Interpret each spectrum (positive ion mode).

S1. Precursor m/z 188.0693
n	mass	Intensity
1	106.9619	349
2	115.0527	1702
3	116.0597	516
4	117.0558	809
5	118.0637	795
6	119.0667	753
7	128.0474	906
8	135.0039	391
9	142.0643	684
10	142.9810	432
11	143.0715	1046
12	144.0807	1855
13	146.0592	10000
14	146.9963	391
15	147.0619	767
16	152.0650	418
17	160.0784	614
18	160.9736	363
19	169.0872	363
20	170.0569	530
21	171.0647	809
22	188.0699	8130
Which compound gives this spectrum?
The ion is C11H10NO2+. Estimated probability 0.98. Eluted at 0.9 min.
Peak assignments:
188.0699 = C11H10NO2+ precursor
146.0592 = C9H8NO+
144.0807 = C10H10N+
142.0643 = C10H8N+
128.0474 = C9H6N+
118.0637 = C8H8N+
115.0527 = C9H7+

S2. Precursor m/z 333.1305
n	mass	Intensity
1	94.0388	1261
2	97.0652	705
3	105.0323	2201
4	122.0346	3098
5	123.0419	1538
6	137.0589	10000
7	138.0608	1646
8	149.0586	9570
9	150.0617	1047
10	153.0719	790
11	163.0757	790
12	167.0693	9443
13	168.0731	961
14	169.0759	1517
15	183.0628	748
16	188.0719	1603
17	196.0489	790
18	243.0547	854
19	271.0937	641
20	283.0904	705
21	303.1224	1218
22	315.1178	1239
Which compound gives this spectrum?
The ion is C18H21O6+. Estimated probability 1.00. Eluted at 2.2 min.
Peak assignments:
315.1178 = C18H19O5+
303.1224 = C17H19O5+
271.0937 = C16H15O4+
183.0628 = C9H11O4+
167.0693 = C9H11O3+
163.0757 = C10H11O2+
149.0586 = C9H9O2+
137.0589 = C8H9O2+
123.0419 = C7H7O2+
105.0323 = C7H5O+
97.0652 = C6H9O+

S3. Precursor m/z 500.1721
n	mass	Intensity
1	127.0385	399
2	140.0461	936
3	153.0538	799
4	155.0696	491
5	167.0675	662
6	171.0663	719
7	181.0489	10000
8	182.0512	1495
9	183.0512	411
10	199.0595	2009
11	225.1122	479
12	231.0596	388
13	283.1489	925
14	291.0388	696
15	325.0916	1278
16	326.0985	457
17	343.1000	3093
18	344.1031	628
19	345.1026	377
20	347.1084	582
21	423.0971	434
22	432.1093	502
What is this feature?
Ion C22H30NO12+, likely [M+NH4]+ of C22H26O12; structure open. Estimated probability 0.93. Eluted at 2.8 min.
Ranked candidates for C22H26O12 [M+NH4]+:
4-Hydroxy-2-methoxyphenol 1-O-(6-O-syringoyl)glucoside, COc1cc(O)ccc1OC1OC(COC(=O)c2cc(OC)c(O)c(OC)c2)C(O)C(O)C1O: 23%
COc1cc(OC2OC(COC(=O)c3cc(OC)c(O)c(OC)c3)C(O)C(O)C2O)ccc1O: 12%
not listed: 65%
Peak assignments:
432.1093 = C17H22NO12+
347.1084 = C18H19O7+
343.1000 = C15H19O9+
325.0916 = C15H17O8+
225.1122 = C12H17O4+
199.0595 = C9H11O5+
181.0489 = C9H9O4+
167.0675 = C9H11O3+
155.0696 = C8H11O3+
153.0538 = C8H9O3+

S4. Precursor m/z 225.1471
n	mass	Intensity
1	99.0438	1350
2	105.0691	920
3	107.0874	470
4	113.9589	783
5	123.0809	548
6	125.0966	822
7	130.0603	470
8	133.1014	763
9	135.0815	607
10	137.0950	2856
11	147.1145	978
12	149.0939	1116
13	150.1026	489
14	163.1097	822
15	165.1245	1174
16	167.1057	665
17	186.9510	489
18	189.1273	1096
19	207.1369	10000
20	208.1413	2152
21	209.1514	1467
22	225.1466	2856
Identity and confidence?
Ion C13H21O3+, likely [M+H]+ of C13H20O3; structure open. Estimated probability 0.91. Eluted at 3.1 min.
Peak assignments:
225.1466 = C13H21O3+ precursor
207.1369 = C13H19O2+
189.1273 = C13H17O+
167.1057 = C10H15O2+
165.1245 = C11H17O+
163.1097 = C11H15O+
149.0939 = C10H13O+
147.1145 = C11H15+
137.0950 = C9H13O+
135.0815 = C9H11O+
133.1014 = C10H13+
125.0966 = C8H13O+
123.0809 = C8H11O+
105.0691 = C8H9+
99.0438 = C5H7O2+

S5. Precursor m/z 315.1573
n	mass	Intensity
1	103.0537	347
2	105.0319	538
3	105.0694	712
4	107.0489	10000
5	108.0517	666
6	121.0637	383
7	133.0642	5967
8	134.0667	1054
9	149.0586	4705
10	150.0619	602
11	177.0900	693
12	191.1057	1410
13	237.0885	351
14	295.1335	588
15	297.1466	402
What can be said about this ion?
The ion is C19H23O4+. Class: Diarylheptanoids. Possibly formed in the source. Estimated probability 1.00. Eluted at 3.2 min.
Peak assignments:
297.1466 = C19H21O3+
191.1057 = C12H15O2+
177.0900 = C11H13O2+
149.0586 = C9H9O2+
133.0642 = C9H9O+
107.0489 = C7H7O+
105.0694 = C8H9+
105.0319 = C7H5O+

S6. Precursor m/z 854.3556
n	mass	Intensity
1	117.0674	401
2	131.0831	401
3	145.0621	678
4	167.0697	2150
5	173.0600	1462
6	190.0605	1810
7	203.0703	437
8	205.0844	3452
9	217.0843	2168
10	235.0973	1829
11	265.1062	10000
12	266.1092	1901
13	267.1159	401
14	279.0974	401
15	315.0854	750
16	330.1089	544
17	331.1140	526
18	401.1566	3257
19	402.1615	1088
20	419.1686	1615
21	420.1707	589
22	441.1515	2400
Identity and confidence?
Ion C44H56NO16+, likely [M+NH4]+ of C44H52O16; structure open. Estimated probability 0.91. Eluted at 3.6 min.
Peak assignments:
441.1515 = C24H25O8+
401.1566 = C22H25O7+
331.1140 = C18H19O6+
330.1089 = C21H16NO3+
315.0854 = C17H15O6+
279.0974 = C18H15O3+
267.1159 = C21H15+
265.1062 = C14H17O5+
217.0843 = C13H13O3+
205.0844 = C12H13O3+
203.0703 = C12H11O3+
173.0600 = C11H9O2+
167.0697 = C9H11O3+
145.0621 = C10H9O+
131.0831 = C10H11+
117.0674 = C9H9+

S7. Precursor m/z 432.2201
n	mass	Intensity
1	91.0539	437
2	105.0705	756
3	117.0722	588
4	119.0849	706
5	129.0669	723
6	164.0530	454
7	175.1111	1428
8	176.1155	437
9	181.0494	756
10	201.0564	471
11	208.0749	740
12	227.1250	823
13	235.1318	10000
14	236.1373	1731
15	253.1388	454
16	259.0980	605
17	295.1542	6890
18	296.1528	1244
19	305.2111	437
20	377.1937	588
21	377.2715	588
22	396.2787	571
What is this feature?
Ion C20H34NO9+, likely [M+NH4]+ of C20H30O9; structure open. Estimated probability 0.92. Eluted at 4.2 min.
Ranked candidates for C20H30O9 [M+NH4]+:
C=C(CCOC(C)=O)CC1CC(OC(C)=O)C(OC(C)=O)C(CCOC(C)=O)O1: 13%
CC(=O)OC(C)C(OC(C)=O)C(OC(C)=O)C(CCC1CCCC1=O)OC(C)=O (in silico): 3%
not listed: 84%
Peak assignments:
305.2111 = C19H29O3+
295.1542 = C16H23O5+
259.0980 = C8H19O9+
235.1318 = C14H19O3+
227.1250 = C12H19O4+
208.0749 = C14H10NO+
181.0494 = C9H9O4+
175.1111 = C12H15O+
164.0530 = C5H10NO5+
119.0849 = C9H11+
105.0705 = C8H9+
91.0539 = C7H7+

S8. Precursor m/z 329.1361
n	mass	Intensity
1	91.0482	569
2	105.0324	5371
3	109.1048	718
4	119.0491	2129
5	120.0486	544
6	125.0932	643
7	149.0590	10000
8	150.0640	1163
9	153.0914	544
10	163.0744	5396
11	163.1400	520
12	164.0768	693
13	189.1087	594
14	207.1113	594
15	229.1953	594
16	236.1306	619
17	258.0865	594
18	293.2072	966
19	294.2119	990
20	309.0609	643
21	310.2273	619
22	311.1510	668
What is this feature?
Ion C19H21O5+, likely [M+H]+ of C19H20O5; structure open. Estimated probability 0.90. Eluted at 5.7 min.
Peak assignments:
163.0744 = C10H11O2+
153.0914 = C9H13O2+
149.0590 = C9H9O2+
119.0491 = C8H7O+
105.0324 = C7H5O+

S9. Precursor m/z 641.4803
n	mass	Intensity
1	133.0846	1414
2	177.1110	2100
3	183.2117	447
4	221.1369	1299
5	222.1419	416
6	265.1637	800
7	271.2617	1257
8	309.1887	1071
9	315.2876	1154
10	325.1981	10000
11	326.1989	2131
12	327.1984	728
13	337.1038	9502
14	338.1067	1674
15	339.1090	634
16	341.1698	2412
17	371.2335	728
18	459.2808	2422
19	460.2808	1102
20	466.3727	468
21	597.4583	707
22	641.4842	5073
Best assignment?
Ion C33H69O11+, likely [M+H]+ of C33H68O11; structure open. Estimated probability 0.91. Eluted at 6.7 min.
Ranked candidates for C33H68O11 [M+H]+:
C13-Alcohol-10-ethoxylate, CCCCCCCCCCCCCOCCOCCOCCOCCOCCOCCOCCOCCOCCOCCO: 23%
CC(C)CCCCCCCCCCOCCOCCOCCOCCOCCOCCOCCOCCOCCOCCO: 7%
not listed: 70%
Peak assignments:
641.4842 = C33H69O11+ precursor
597.4583 = C31H65O10+
459.2808 = C20H43O11+
327.1984 = C14H31O8+
325.1981 = C18H29O5+
315.2876 = C19H39O3+
309.1887 = C14H29O7+
271.2617 = C17H35O2+
265.1637 = C12H25O6+
221.1369 = C10H21O5+
183.2117 = C13H27+
177.1110 = C8H17O4+
133.0846 = C6H13O3+

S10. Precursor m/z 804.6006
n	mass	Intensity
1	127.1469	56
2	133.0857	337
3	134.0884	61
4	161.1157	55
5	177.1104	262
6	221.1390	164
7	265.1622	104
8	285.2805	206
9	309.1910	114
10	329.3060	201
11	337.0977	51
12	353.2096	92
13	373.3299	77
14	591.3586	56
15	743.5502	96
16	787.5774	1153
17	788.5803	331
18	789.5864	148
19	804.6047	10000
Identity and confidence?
Ion C40H86NO14+, likely [M+NH4]+ of C40H82O14; structure open. Estimated probability 0.95. Eluted at 7.2 min.
Ranked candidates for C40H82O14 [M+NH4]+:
CCCCCCCCCCCCCCOCCOCCOCCOCCOCCOCCOCCOCCOCCOCCOCCOCCOCCO: 41%
not listed: 59%
Peak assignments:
804.6047 = C40H86NO14+ precursor
787.5774 = C40H83O14+
743.5502 = C38H79O13+
591.3586 = C26H55O14+
373.3299 = C22H45O4+
353.2096 = C23H29O3+
309.1910 = C14H29O7+
285.2805 = C18H37O2+
265.1622 = C12H25O6+
221.1390 = C10H21O5+
177.1104 = C8H17O4+
161.1157 = C8H17O3+
133.0857 = C6H13O3+
127.1469 = C9H19+

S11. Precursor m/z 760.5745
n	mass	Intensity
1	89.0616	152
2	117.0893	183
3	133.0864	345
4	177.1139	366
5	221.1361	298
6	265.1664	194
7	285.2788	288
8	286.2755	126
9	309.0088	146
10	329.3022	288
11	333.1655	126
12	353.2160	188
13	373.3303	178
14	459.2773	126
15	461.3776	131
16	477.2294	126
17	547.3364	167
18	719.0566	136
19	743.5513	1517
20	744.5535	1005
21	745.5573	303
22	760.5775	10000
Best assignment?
The ion is C38H82NO13+. Estimated probability 0.94. Eluted at 7.2 min.
Peak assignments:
760.5775 = C38H82NO13+ precursor
743.5513 = C38H79O13+
459.2773 = C20H43O11+
373.3303 = C22H45O4+
353.2160 = C16H33O8+
329.3022 = C20H41O3+
286.2755 = C17H36NO2+
285.2788 = C18H37O2+
221.1361 = C10H21O5+
133.0864 = C6H13O3+
117.0893 = C6H13O2+

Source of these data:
Organism or sample type: Homo sapiens
Instrument: maXis
Material: skin swab
Title: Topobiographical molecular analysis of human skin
